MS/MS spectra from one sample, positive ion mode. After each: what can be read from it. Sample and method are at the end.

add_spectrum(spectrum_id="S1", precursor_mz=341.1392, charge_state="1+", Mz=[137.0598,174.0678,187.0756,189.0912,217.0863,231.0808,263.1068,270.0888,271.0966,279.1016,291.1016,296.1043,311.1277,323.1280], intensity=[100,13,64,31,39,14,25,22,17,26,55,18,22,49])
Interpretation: Composition C20H21O5+; not identified further. (p = 1.00). Elutes at 1.9 min.
Annotated peaks: 323.1280 C20H19O4+ (loss of H2O); 311.1277 C19H19O4+ (loss of CH2O); 296.1043 C18H16O4+•; 291.1016 C19H15O3+ (loss of CH6O2); 279.1016 C18H15O3+ (loss of C2H6O2); 271.0966 C16H15O4+ (loss of C4H6O); 270.0888 C16H14O4+•; 263.1068 C18H15O2+ (loss of C2H6O3); 231.0808 C17H11O+; 217.0863 C13H13O3+; 189.0912 C12H13O2+; 187.0756 C12H11O2+; 174.0678 C11H10O2+•; 137.0598 C8H9O2+

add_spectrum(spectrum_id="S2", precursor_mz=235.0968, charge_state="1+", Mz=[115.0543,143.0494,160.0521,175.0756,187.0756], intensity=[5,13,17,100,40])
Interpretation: Composition C13H15O4+; not identified further. (p = 1.00). Elutes at 1.9 min.
Annotated peaks: 187.0756 C12H11O2+ (loss of CH4O2); 175.0756 C11H11O2+ (loss of C2H4O2); 160.0521 C10H8O2+•; 143.0494 C10H7O+ (loss of C3H8O3); 115.0543 C9H7+

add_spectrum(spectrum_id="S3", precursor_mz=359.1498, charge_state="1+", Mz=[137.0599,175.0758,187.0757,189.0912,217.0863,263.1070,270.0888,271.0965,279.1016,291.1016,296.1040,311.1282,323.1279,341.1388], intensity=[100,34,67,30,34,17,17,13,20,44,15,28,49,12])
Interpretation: [M+H]+ of pinoresinol (C20H22O6); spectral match. COc1cc(C2OCC3C(c4ccc(O)c(OC)c4)OCC23)ccc1O. Belongs to Furanoid lignans. Elutes at 1.9 min.
Annotated peaks: 341.1388 C20H21O5+ (loss of H2O); 323.1279 C20H19O4+ (loss of 2 H2O); 311.1282 C19H19O4+ (loss of CH4O2); 296.1040 C18H16O4+•; 291.1016 C19H15O3+ (loss of CH8O3); 279.1016 C18H15O3+ (loss of C2H8O3); 271.0965 C16H15O4+ (loss of C4H8O2); 270.0888 C16H14O4+•; 263.1070 C18H15O2+ (loss of C2H8O4); 217.0863 C13H13O3+; 189.0912 C12H13O2+; 187.0757 C12H11O2+; 175.0758 C11H11O2+; 137.0599 C8H9O2+

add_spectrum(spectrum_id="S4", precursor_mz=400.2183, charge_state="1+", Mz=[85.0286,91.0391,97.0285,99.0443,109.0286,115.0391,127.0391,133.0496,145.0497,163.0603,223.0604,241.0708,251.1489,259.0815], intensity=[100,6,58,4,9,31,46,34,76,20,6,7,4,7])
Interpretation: Ion C16H34NO10+, likely [M+NH4]+ of C16H30O10; structure open. Likely class: Fatty Acyls. (p = 0.97). Elutes at 2.0 min.
Annotated peaks: 251.1489 C11H23O6+; 163.0603 C6H11O5+; 145.0497 C6H9O4+; 133.0496 C5H9O4+; 127.0391 C6H7O3+; 115.0391 C5H7O3+; 109.0286 C6H5O2+; 99.0443 C5H7O2+; 97.0285 C5H5O2+; 91.0391 C3H7O3+; 85.0286 C4H5O2+
Candidates for C16H30O10 [M+NH4]+, with the chance of each: CC(C)CCOC1OC(COC2OCC(O)C(O)C2O)C(O)C(O)C1O: 10%; CCCCCOC1OC(COC2OCC(O)C(O)C2O)C(O)C(O)C1O (in silico): 8%; something else: 82%

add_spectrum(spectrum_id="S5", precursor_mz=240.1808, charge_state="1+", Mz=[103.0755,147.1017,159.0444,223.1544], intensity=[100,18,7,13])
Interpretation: Best structure, with high confidence: Tetraglyme, COCCOCCOCCOCCOC (C10H22O5, [M+NH4]+). Likely class: Organooxygen compounds. (p = 0.97). Elutes at 2.0 min.
Annotated peaks: 223.1544 C10H23O5+ (loss of NH3); 147.1017 C7H15O3+ (loss of C3H11NO2); 103.0755 C5H11O2+
Candidates for C10H22O5 [M+NH4]+, with the chance of each: Tetraglyme, COCCOCCOCCOCCOC: 97%; something else: 3%

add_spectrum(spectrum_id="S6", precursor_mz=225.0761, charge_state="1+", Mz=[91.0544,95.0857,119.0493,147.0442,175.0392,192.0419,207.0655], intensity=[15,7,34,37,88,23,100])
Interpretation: [M+H]+, C11H12O5, COc1cc(C=CC(=O)O)cc(OC)c1O, Sinapic acid [level 2] Isomers are not excluded. Belongs to Phenylpropanoids and polyketides / Cinnamic acids and derivatives. Elutes at 2.0 min.
Annotated peaks: 207.0655 C11H11O4+ (loss of H2O); 192.0419 C10H8O4+•; 175.0392 C10H7O3+ (loss of CH6O2); 147.0442 C9H7O2+ coumaroyl acylium; 119.0493 C8H7O+; 91.0544 C7H7+ benzyl/tropylium

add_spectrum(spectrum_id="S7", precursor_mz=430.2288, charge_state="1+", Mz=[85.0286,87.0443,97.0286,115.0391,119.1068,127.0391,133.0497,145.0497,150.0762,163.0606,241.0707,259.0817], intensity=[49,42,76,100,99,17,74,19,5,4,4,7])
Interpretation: Composition C17H36NO11+; not identified further. Likely class: Fatty Acyls. (p = 1.00). Elutes at 2.0 min.
Annotated peaks: 163.0606 C6H11O5+; 150.0762 C5H12NO4+; 145.0497 C6H9O4+; 133.0497 C5H9O4+; 127.0391 C6H7O3+; 119.1068 C6H15O2+; 115.0391 C5H7O3+; 97.0286 C5H5O2+; 87.0443 C4H7O2+; 85.0286 C4H5O2+

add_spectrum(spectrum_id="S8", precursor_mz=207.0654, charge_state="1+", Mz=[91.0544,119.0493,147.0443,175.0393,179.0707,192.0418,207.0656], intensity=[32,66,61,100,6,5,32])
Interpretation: Composition C11H11O4+; not identified further. Likely class: Cinnamic acids and derivatives. (p = 1.00). Elutes at 2.1 min.
Annotated peaks: 207.0656 C11H11O4+ precursor; 179.0707 C10H11O3+ (loss of CO); 175.0393 C10H7O3+ (loss of CH4O); 147.0443 C9H7O2+ (loss of C2H4O2); 119.0493 C8H7O+ (loss of C3H4O3); 91.0544 C7H7+

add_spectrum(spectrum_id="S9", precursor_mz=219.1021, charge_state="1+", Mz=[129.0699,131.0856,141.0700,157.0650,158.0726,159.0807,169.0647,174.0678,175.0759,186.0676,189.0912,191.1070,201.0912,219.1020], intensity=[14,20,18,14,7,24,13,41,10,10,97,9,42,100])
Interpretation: Composition C13H15O3+; not identified further. (p = 1.00). Elutes at 2.1 min.
Annotated peaks: 219.1020 C13H15O3+ precursor; 201.0912 C13H13O2+ (loss of H2O); 191.1070 C12H15O2+ (loss of CO); 189.0912 C12H13O2+ (loss of CH2O); 175.0759 C11H11O2+ (loss of C2H4O); 174.0678 C11H10O2+•; 169.0647 C12H9O+ (loss of CH6O2); 159.0807 C11H11O+ (loss of C2H4O2); 157.0650 C11H9O+ (loss of C2H6O2); 141.0700 C11H9+ (loss of C2H6O3); 131.0856 C10H11+ (loss of C3H4O3); 129.0699 C10H9+ (loss of C3H6O3)

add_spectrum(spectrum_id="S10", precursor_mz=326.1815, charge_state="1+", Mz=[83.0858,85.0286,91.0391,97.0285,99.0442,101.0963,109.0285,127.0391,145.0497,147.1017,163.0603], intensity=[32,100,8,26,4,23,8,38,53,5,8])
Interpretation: Ion C13H28NO8+, likely [M+NH4]+ of C13H24O8; structure open. Likely class: Fatty Acyls. (p = 0.98). Elutes at 2.1 min.
Annotated peaks: 163.0603 C6H11O5+; 147.1017 C7H15O3+; 145.0497 C6H9O4+; 127.0391 C6H7O3+; 109.0285 C6H5O2+; 101.0963 C6H13O+; 99.0442 C5H7O2+; 97.0285 C5H5O2+; 91.0391 C3H7O3+; 85.0286 C4H5O2+; 83.0858 C6H11+

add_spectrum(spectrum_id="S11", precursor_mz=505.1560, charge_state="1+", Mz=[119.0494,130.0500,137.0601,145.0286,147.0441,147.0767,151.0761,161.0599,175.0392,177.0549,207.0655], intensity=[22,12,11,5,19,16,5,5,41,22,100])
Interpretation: Composition C21H29O14+; not identified further. Likely class: Fatty Acyls. (p = 1.00). Elutes at 2.1 min.
Annotated peaks: 207.0655 C11H11O4+; 177.0549 C10H9O3+; 175.0392 C10H7O3+; 161.0599 C10H9O2+; 151.0761 C9H11O2+; 147.0441 C9H7O2+; 145.0286 C9H5O2+; 137.0601 C8H9O2+; 119.0494 C8H7O+

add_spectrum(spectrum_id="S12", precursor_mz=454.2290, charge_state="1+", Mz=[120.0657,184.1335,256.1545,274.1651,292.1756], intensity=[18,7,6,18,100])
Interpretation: Composition C19H36NO11+; not identified further. Likely class: Fatty Acyls. (p = 0.93). Elutes at 2.2 min.
Annotated peaks: 292.1756 C13H26NO6+; 274.1651 C13H24NO5+; 256.1545 C13H22NO4+; 184.1335 C10H18NO2+; 120.0657 C4H10NO3+

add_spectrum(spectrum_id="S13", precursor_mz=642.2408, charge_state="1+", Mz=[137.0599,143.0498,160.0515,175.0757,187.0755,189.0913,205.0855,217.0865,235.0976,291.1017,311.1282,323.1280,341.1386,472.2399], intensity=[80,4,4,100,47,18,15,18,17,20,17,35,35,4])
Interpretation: Ion C29H40NO15+, likely [M+NH4]+ of C29H36O15; structure open. Likely class: Lignan glycosides. (p = 0.99). Elutes at 2.2 min.
Annotated peaks: 341.1386 C20H21O5+; 323.1280 C20H19O4+; 311.1282 C19H19O4+; 291.1017 C19H15O3+; 235.0976 C13H15O4+; 217.0865 C13H13O3+; 205.0855 C12H13O3+; 189.0913 C12H13O2+; 187.0755 C12H11O2+; 175.0757 C11H11O2+; 143.0498 C10H7O+; 137.0599 C8H9O2+

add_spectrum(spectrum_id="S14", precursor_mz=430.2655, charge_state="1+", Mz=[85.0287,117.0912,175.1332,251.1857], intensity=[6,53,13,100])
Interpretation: Ion C18H40NO10+, likely [M+NH4]+ of C18H36O10; structure open. Likely class: Organooxygen compounds. (p = 0.99). Elutes at 2.2 min.
Annotated peaks: 251.1857 C12H27O5+; 175.1332 C9H19O3+; 117.0912 C6H13O2+; 85.0287 C4H5O2+

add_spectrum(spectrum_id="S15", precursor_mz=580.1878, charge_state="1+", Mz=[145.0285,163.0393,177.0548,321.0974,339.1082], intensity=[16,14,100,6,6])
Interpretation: Tentative composition C23H34NO16+. This ion alone may not settle the call. (p = 0.84). Elutes at 2.2 min.
Annotated peaks: 339.1082 C16H19O8+; 321.0974 C16H17O7+; 177.0548 C10H9O3+; 163.0393 C9H7O3+; 145.0285 C9H5O2+

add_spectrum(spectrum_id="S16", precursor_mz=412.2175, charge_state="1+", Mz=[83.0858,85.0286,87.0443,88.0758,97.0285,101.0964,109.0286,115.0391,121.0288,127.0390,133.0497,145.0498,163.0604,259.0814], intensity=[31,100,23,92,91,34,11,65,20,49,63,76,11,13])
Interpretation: Tentative composition C17H34NO10+. This ion alone may not settle the call. (p = 0.67). Elutes at 2.2 min.
Annotated peaks: 163.0604 C6H11O5+; 145.0498 C6H9O4+; 133.0497 C5H9O4+; 127.0390 C6H7O3+; 121.0288 C7H5O2+; 115.0391 C5H7O3+; 109.0286 C6H5O2+; 101.0964 C6H13O+; 97.0285 C5H5O2+; 88.0758 C4H10NO+; 87.0443 C4H7O2+; 85.0286 C4H5O2+; 83.0858 C6H11+

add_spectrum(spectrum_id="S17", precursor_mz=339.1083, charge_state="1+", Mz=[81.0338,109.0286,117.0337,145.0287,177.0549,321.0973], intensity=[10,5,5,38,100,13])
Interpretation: Composition C16H19O8+; not identified further. Likely class: Cinnamic acids and derivatives. (p = 1.00). Elutes at 2.2 min.
Annotated peaks: 321.0973 C16H17O7+ (loss of H2O); 177.0549 C10H9O3+; 145.0287 C9H5O2+; 117.0337 C8H5O+; 109.0286 C6H5O2+; 81.0338 C5H5O+

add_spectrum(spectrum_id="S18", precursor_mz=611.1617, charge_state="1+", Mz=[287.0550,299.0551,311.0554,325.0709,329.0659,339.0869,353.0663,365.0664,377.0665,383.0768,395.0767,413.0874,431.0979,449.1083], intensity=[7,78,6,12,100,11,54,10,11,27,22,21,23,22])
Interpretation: Composition C27H31O16+; not identified further. Likely class: Flavonoids. (p = 1.00). Elutes at 2.2 min.
Annotated peaks: 449.1083 C21H21O11+; 431.0979 C21H19O10+; 413.0874 C21H17O9+; 383.0768 C20H15O8+; 353.0663 C19H13O7+; 339.0869 C19H15O6+; 329.0659 C17H13O7+; 325.0709 C18H13O6+; 311.0554 C17H11O6+; 299.0551 C16H11O6+; 287.0550 C15H11O6+

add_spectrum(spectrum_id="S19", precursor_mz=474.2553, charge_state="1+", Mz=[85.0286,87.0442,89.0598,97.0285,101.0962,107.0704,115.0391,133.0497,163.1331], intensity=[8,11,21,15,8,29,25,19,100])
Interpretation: Ion C19H40NO12+, likely [M+NH4]+ of C19H36O12; structure open. Likely class: Organooxygen compounds. (p = 0.99). Elutes at 2.2 min.
Annotated peaks: 163.1331 C8H19O3+; 133.0497 C5H9O4+; 115.0391 C5H7O3+; 107.0704 C4H11O3+; 101.0962 C6H13O+; 97.0285 C5H5O2+; 89.0598 C4H9O2+; 87.0442 C4H7O2+; 85.0286 C4H5O2+

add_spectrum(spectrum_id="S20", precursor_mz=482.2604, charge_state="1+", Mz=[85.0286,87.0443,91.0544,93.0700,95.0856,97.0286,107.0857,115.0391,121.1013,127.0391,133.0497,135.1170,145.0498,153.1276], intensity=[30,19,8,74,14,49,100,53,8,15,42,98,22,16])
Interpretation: Ion C21H40NO11+, likely [M+NH4]+ of C21H36O11; structure open. Likely class: Prenol lipids. (p = 0.99). Elutes at 2.2 min.
Annotated peaks: 153.1276 C10H17O+; 145.0498 C6H9O4+; 135.1170 C10H15+; 133.0497 C5H9O4+; 127.0391 C6H7O3+; 121.1013 C9H13+; 115.0391 C5H7O3+; 107.0857 C8H11+; 97.0286 C5H5O2+; 95.0856 C7H11+; 93.0700 C7H9+; 91.0544 C7H7+; 87.0443 C4H7O2+; 85.0286 C4H5O2+

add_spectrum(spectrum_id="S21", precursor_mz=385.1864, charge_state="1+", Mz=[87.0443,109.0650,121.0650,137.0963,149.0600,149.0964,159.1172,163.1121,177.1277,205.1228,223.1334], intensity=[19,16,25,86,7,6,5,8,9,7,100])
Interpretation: Ion C19H29O8+, likely [M+H]+ of C19H28O8; structure open. (p = 0.98). Elutes at 2.3 min.
Annotated peaks: 223.1334 C13H19O3+; 205.1228 C13H17O2+; 177.1277 C12H17O+; 163.1121 C11H15O+; 159.1172 C12H15+; 149.0964 C10H13O+; 149.0600 C9H9O2+; 137.0963 C9H13O+; 121.0650 C8H9O+; 109.0650 C7H9O+; 87.0443 C4H7O2+
Candidates for C19H28O8 [M+H]+, with the chance of each: CC1=CC(=O)CC(C)(C)C1C=CC(=O)COC1OC(CO)C(O)C(O)C1O (in silico): 10%; Excoecarioside B, CC1C=CC2(O1)C(COC1OC(CO)C(O)C(O)C1O)=CC(=O)CC2(C)C: 7%; something else: 83%

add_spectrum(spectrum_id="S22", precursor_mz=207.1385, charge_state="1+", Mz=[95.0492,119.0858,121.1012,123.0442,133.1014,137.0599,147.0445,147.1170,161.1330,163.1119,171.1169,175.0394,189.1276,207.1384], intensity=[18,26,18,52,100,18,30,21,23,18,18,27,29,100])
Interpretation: Composition C13H19O2+; not identified further. (p = 1.00). Elutes at 2.3 min.
Annotated peaks: 207.1384 C13H19O2+ precursor; 189.1276 C13H17O+ (loss of H2O); 171.1169 C13H15+ (loss of 2 H2O); 163.1119 C11H15O+ (loss of C2H4O); 161.1330 C12H17+ (loss of CH2O2); 147.1170 C11H15+ (loss of C2H4O2); 137.0599 C8H9O2+ (loss of C5H10); 133.1014 C10H13+ (loss of C3H6O2); 123.0442 C7H7O2+ (loss of C6H12); 121.1012 C9H13+ (loss of C4H6O2); 119.0858 C9H11+ (loss of C4H8O2); 95.0492 C6H7O+

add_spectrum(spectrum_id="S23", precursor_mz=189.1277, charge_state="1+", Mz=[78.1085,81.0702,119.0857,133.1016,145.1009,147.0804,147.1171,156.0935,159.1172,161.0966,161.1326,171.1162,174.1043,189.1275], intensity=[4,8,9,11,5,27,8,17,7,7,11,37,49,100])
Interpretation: Composition C13H17O+; not identified further. (p = 1.00). Elutes at 2.3 min.
Annotated peaks: 189.1275 C13H17O+ precursor; 174.1043 C12H14O+•; 171.1162 C13H15+ (loss of H2O); 161.1326 C12H17+ (loss of CO); 161.0966 C11H13O+ (loss of C2H4); 159.1172 C12H15+ (loss of CH2O); 156.0935 C12H12+•; 147.1171 C11H15+ (loss of C2H2O); 147.0804 C10H11O+ (loss of C3H6); 145.1009 C11H13+ (loss of C2H4O); 133.1016 C10H13+ (loss of C3H4O); 119.0857 C9H11+ (loss of C4H6O); 81.0702 C6H9+

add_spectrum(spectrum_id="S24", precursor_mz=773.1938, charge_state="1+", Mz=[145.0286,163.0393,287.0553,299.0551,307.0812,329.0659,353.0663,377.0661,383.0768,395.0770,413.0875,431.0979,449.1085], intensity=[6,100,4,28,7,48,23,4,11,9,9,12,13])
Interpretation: Ion C36H37O19+, likely [M+H]+ of C36H36O19; structure open. Likely class: Flavonoids. (p = 1.00). Elutes at 2.3 min.
Annotated peaks: 449.1085 C21H21O11+; 431.0979 C21H19O10+; 413.0875 C21H17O9+; 395.0770 C21H15O8+; 383.0768 C20H15O8+; 377.0661 C21H13O7+; 353.0663 C19H13O7+; 329.0659 C17H13O7+; 307.0812 C15H15O7+; 299.0551 C16H11O6+; 287.0553 C15H11O6+; 163.0393 C9H7O3+; 145.0286 C9H5O2+
Candidates for C36H36O19 [M+H]+, with the chance of each: O=C(C=Cc1ccc(O)c(O)c1)OCC1OC(OC2C(c3c(O)cc4oc(-c5ccc(O)c(O)c5)cc(=O)c4c3O)OC(CO)C(O)C2O)C(O)C(O)C1O (in silico): 14%; O=C(C=Cc1ccc(O)c(O)c1)OCC1OC(Oc2cc3oc(-c4ccc(O)c(O)c4)cc(=O)c3c(O)c2C2OC(CO)C(O)C(O)C2O)C(O)C(O)C1O (in silico): 6%; something else: 80%

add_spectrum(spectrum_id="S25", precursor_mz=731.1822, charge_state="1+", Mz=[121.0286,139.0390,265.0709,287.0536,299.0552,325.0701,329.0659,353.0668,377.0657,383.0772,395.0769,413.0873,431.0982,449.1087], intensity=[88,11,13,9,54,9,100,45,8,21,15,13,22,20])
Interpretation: Ion C34H35O18+, likely [M+H]+ of C34H34O18; structure open. Likely class: Flavonoids. (p = 1.00). Elutes at 2.3 min.
Annotated peaks: 449.1087 C21H21O11+; 431.0982 C21H19O10+; 413.0873 C21H17O9+; 395.0769 C21H15O8+; 383.0772 C20H15O8+; 377.0657 C21H13O7+; 353.0668 C19H13O7+; 329.0659 C17H13O7+; 325.0701 C18H13O6+; 299.0552 C16H11O6+; 265.0709 C13H13O6+; 139.0390 C7H7O3+; 121.0286 C7H5O2+

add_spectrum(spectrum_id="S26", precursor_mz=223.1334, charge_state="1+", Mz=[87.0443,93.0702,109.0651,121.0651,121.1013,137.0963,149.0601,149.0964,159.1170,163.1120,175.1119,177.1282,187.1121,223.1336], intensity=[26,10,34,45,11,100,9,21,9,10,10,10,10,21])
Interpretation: Composition C13H19O3+; not identified further. (p = 1.00). Elutes at 2.3 min.
Annotated peaks: 223.1336 C13H19O3+ precursor; 187.1121 C13H15O+ (loss of 2 H2O); 177.1282 C12H17O+ (loss of CH2O2); 175.1119 C12H15O+ (loss of CH4O2); 163.1120 C11H15O+ (loss of C2H4O2); 159.1170 C12H15+ (loss of CH2O2 + H2O); 149.0964 C10H13O+ (loss of C3H6O2); 149.0601 C9H9O2+ (loss of C4H10O); 137.0963 C9H13O+ (loss of C4H6O2); 121.1013 C9H13+; 121.0651 C8H9O+; 109.0651 C7H9O+; 93.0702 C7H9+; 87.0443 C4H7O2+

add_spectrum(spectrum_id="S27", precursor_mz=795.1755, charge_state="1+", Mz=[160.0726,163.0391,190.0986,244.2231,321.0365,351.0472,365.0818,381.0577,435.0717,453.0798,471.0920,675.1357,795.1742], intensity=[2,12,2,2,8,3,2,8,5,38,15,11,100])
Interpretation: Ion C36H36NaO19+, likely [M+Na]+ of C36H36O19; structure open. Likely class: Flavonoids. (p = 1.00). Elutes at 2.3 min.
Annotated peaks: 795.1742 C36H36NaO19+ precursor; 453.0798 C21H18NaO10+; 435.0717 C23H15O9+; 381.0577 C18H14NaO8+; 365.0818 C24H13O4+; 351.0472 C17H12NaO7+; 321.0365 C16H10NaO6+; 163.0391 C9H7O3+
Candidates for C36H36O19 [M+Na]+, with the chance of each: O=C(C=Cc1ccc(O)c(O)c1)OCC1OC(OC2C(c3c(O)cc4oc(-c5ccc(O)c(O)c5)cc(=O)c4c3O)OC(CO)C(O)C2O)C(O)C(O)C1O (in silico): 18%; O=C(C=Cc1ccc(O)c(O)c1)OCC1OC(Oc2cc3oc(-c4ccc(O)c(O)c4)cc(=O)c3c(O)c2C2OC(CO)C(O)C(O)C2O)C(O)C(O)C1O (in silico): 3%; something else: 79%

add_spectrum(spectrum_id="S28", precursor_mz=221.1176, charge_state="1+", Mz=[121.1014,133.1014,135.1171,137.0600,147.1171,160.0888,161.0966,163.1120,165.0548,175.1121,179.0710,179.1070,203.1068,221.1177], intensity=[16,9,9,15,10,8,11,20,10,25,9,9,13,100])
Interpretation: Ion C13H17O3+, likely [M+H]+ of C13H16O3; structure open. (p = 0.76). Elutes at 2.3 min.
Annotated peaks: 221.1177 C13H17O3+ precursor; 203.1068 C13H15O2+ (loss of H2O); 179.1070 C11H15O2+ (loss of C2H2O); 179.0710 C10H11O3+ (loss of C3H6); 175.1121 C12H15O+ (loss of CH2O2); 165.0548 C9H9O3+ (loss of C4H8); 163.1120 C11H15O+ (loss of C2H2O2); 161.0966 C11H13O+ (loss of C2H4O2); 160.0888 C11H12O+•; 147.1171 C11H15+ (loss of C2H2O3); 137.0600 C8H9O2+ (loss of C5H8O); 135.1171 C10H15+ (loss of C3H2O3); 133.1014 C10H13+ (loss of C3H4O3); 121.1014 C9H13+

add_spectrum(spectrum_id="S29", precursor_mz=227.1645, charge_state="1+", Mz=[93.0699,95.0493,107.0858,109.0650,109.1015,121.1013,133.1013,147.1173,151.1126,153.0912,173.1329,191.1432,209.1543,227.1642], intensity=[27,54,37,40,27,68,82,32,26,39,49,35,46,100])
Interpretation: Composition C13H23O3+; not identified further. (p = 1.00). Elutes at 2.4 min.
Annotated peaks: 227.1642 C13H23O3+ precursor; 209.1543 C13H21O2+ (loss of H2O); 191.1432 C13H19O+ (loss of 2 H2O); 173.1329 C13H17+ (loss of 3 H2O); 153.0912 C9H13O2+ (loss of C4H10O); 151.1126 C10H15O+ (loss of C3H8O2); 147.1173 C11H15+ (loss of C2H8O3); 133.1013 C10H13+ (loss of C3H10O3); 121.1013 C9H13+; 109.1015 C8H13+; 109.0650 C7H9O+; 107.0858 C8H11+; 95.0493 C6H7O+; 93.0699 C7H9+

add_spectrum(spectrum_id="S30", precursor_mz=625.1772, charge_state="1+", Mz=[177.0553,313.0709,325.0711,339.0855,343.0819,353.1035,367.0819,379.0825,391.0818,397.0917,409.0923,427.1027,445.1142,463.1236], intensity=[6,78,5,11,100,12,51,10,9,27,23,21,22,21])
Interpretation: Composition C28H33O16+; not identified further. Likely class: Flavonoids. (p = 1.00). Elutes at 2.4 min.
Annotated peaks: 463.1236 C22H23O11+; 445.1142 C22H21O10+; 427.1027 C22H19O9+; 397.0917 C21H17O8+; 367.0819 C20H15O7+; 353.1035 C20H17O6+; 343.0819 C18H15O7+; 339.0855 C19H15O6+; 325.0711 C18H13O6+; 313.0709 C17H13O6+; 177.0553 C10H9O3+

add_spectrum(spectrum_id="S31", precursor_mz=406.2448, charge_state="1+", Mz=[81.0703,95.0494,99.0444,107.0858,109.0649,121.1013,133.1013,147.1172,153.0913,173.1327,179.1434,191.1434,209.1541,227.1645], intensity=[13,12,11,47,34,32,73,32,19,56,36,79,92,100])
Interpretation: Ion C19H36NO8+, likely [M+NH4]+ of C19H32O8; structure open. (p = 0.97). Elutes at 2.4 min.
Annotated peaks: 227.1645 C13H23O3+; 209.1541 C13H21O2+; 191.1434 C13H19O+; 179.1434 C12H19O+; 173.1327 C13H17+; 153.0913 C9H13O2+; 147.1172 C11H15+; 133.1013 C10H13+; 121.1013 C9H13+; 109.0649 C7H9O+; 107.0858 C8H11+; 99.0444 C5H7O2+; 95.0494 C6H7O+; 81.0703 C6H9+

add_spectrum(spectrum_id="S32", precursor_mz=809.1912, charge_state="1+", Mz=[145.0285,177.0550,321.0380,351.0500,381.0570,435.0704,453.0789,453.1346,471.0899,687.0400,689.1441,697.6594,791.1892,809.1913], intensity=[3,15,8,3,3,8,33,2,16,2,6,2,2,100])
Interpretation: [M+Na]+ of C37H38O19: COc1cc(C=CC(=O)OCC2OC(OC3C(c4c(O)cc5oc(-c6ccc(O)c(O)c6)cc(=O)c5c4O)OC(CO)C(O)C3O)C(O)C(O)C2O)ccc1O, or an isomer much like it. Likely class: Flavonoids. (p = 0.97). Elutes at 2.4 min.
Annotated peaks: 809.1913 C37H38NaO19+ precursor; 471.0899 C21H20NaO11+; 453.1346 C28H21O6+; 453.0789 C21H18NaO10+; 351.0500 C19H11O7+; 321.0380 C16H10NaO6+; 177.0550 C10H9O3+; 145.0285 C9H5O2+
Candidates for C37H38O19 [M+Na]+, with the chance of each: COc1cc(C=CC(=O)OCC2OC(OC3C(c4c(O)cc5oc(-c6ccc(O)c(O)c6)cc(=O)c5c4O)OC(CO)C(O)C3O)C(O)C(O)C2O)ccc1O: 24%; something else: 76%

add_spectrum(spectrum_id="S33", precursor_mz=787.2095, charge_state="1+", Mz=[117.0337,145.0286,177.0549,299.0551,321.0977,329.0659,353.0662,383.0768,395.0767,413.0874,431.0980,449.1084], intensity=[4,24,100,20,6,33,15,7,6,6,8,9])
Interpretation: [M+H]+ of C37H38O19: COc1cc(C=CC(=O)OCC2OC(OC3C(c4c(O)cc5oc(-c6ccc(O)c(O)c6)cc(=O)c5c4O)OC(CO)C(O)C3O)C(O)C(O)C2O)ccc1O, or an isomer much like it. Likely class: Flavonoids. (p = 0.99). Elutes at 2.4 min.
Annotated peaks: 449.1084 C21H21O11+; 431.0980 C21H19O10+; 413.0874 C21H17O9+; 395.0767 C21H15O8+; 383.0768 C20H15O8+; 353.0662 C19H13O7+; 329.0659 C17H13O7+; 321.0977 C16H17O7+; 299.0551 C16H11O6+; 177.0549 C10H9O3+; 145.0286 C9H5O2+; 117.0337 C8H5O+
Candidates for C37H38O19 [M+H]+, with the chance of each: COc1cc(C=CC(=O)OCC2OC(OC3C(c4c(O)cc5oc(-c6ccc(O)c(O)c6)cc(=O)c5c4O)OC(CO)C(O)C3O)C(O)C(O)C2O)ccc1O: 19%; 7-O-(6-feruoylglucosyl)isoorientin, COc1cc(C=CC(=O)OCC2OC(Oc3cc4oc(-c5ccc(O)c(O)c5)cc(=O)c4c(O)c3C3OC(CO)C(O)C(O)C3O)C(O)C(O)C2O)ccc1O: 8%; something else: 73%

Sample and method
Organism or sample type: Cucumis melo
Mass spectrometer: Q Exactive
Treatment: Pseudomonas 1606 and 3610 together
Material: leaf 1
Project: bacterized plants
